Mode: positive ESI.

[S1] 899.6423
321.268 <6>
339.270 <12> <C24H35O+>
399.336 <5>
414.302 <100> <C26H40NO3+>
415.307 <30>
416.313 <6>
432.312 <30> <C26H42NO4+>
433.317 <8>
450.325 <5> <C26H44NO5+>
ID: Composition C52H87N2O10+; not identified further. Likely class: Steroids and steroid derivatives. Estimated probability 1.00. tR 437 s.
Possible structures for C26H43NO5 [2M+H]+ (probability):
  30% Glycoursodeoxycholic acid, CC(CCC(=O)NCC(=O)O)C1CCC2C3C(O)CC4CC(O)CCC4(C)C3CCC12C
  6% glycodeoxycholic acid, CC(CCC(=O)NCC(=O)O)C1CCC2C3CCC4CC(O)CCC4(C)C3CC(O)C12C
  5% Glycohyodeoxycholic acid, CC(CCC(=O)NCC(=O)O)C1CCC2C3CC(O)C4CC(O)CCC4(C)C3CCC12C
  59% not listed

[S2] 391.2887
107.086 <27> <C8H11+>
133.102 <33> <C10H13+>
145.103 <41> <C11H13+>
147.118 <64> <C11H15+>
159.118 <35> <C12H15+>
161.134 <71> <C12H17+>
199.150 <47> <C15H19+>
201.165 <45> <C15H21+>
213.166 <38> <C16H21+>
215.181 <74> <C16H23+>
309.260 <82> <C23H33+ loss of CH6O4>
327.271 <84> <C23H35O+ loss of CH2O2 + H2O>
337.255 <52> <C24H33O+ loss of 3 H2O>
355.266 <100> <C24H35O2+ loss of 2 H2O>
ID: Composition C24H39O4+; not identified further. Likely class: Steroids and steroid derivatives. Estimated probability 1.00. tR 449 s.

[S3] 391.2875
133.102 <29> <C10H13+>
145.102 <30> <C11H13+>
147.117 <65> <C11H15+>
159.118 <29> <C12H15+>
161.134 <55> <C12H17+>
199.150 <36> <C15H19+>
201.165 <47> <C15H21+>
213.164 <31> <C16H21+>
215.180 <66> <C16H23+>
309.260 <70> <C23H33+ loss of CH6O4>
310.263 <28>
327.270 <82> <C23H35O+ loss of CH2O2 + H2O>
337.255 <46> <C24H33O+ loss of 3 H2O>
355.265 <100> <C24H35O2+ loss of 2 H2O>
ID: C24H38O4, seen as [M+H]+. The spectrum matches 12-Ketolithocholic acid, CC(CCC(=O)O)C1CCC2C3CCC4CC(O)CCC4(C)C3CC(=O)C12C (MSI level 2). Stereochemistry is not determined. tR 447 s.

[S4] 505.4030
114.091 <45> <C6H12NO+>
131.119 <92> <C6H15N2O+>
149.133 <15> <C11H17+>
159.118 <14> <C12H15+>
185.130 <15>
196.098 <17> <C10H14NO3+>
213.163 <31>
229.160 <14> <C16H21O+>
321.268 <20> <C20H35NO2+•>
339.267 <30> <C19H35N2O3+>
427.390 <13>
469.382 <100> <C30H49N2O2+ loss of 2 H2O>
470.383 <37>
487.392 <33> <C30H51N2O3+ loss of H2O>
ID: C30H53N2O4+; most likely C30H52N2O4 as [M+H]+. No structure assigned. Estimated probability 0.72. tR 442 s.
Possible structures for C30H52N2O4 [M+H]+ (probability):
  13% CC(CCC(=O)N1CCN(CCO)CC1)C1CCC2C3CCC4CC(O)CCC4(C)C3CC(O)C12C
  10% CC(CCC(=O)NCCCCCC(N)=O)C1CCC2C3C(O)CC4CC(O)CCC4(C)C3CCC12C
  4% CC(=O)NCCCCNC(=O)CCC(C)C1CCC2C3CCC4CC(O)CCC4(C)C3CC(O)C12C (in silico)
  4% CC(=O)NCCCCNC(=O)CCC(C)C1CCC2C3CC(O)C4CC(O)CCC4(C)C3CCC12C (in silico)
  69% not listed

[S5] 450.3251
133.103 <17>
147.118 <18> <C11H15+>
149.132 <19> <C11H17+>
158.082 <24> <C7H12NO3+>
159.118 <21> <C12H15+>
161.134 <22> <C12H17+>
175.150 <24> <C13H19+>
201.165 <50> <C15H21+>
215.181 <32> <C16H23+>
321.258 <42> <C24H33+>
339.271 <70> <C24H35O+>
340.274 <20>
414.304 <100> <C26H40NO3+ loss of 2 H2O>
415.306 <27>
ID: Composition C26H44NO5+; not identified further. Likely class: Steroids and steroid derivatives. Possibly formed in the source. Estimated probability 1.00. tR 436 s.

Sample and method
Listed for the study as a whole: Homo sapiens, Rattus norvegicus
Acquired on: maXis
Preparation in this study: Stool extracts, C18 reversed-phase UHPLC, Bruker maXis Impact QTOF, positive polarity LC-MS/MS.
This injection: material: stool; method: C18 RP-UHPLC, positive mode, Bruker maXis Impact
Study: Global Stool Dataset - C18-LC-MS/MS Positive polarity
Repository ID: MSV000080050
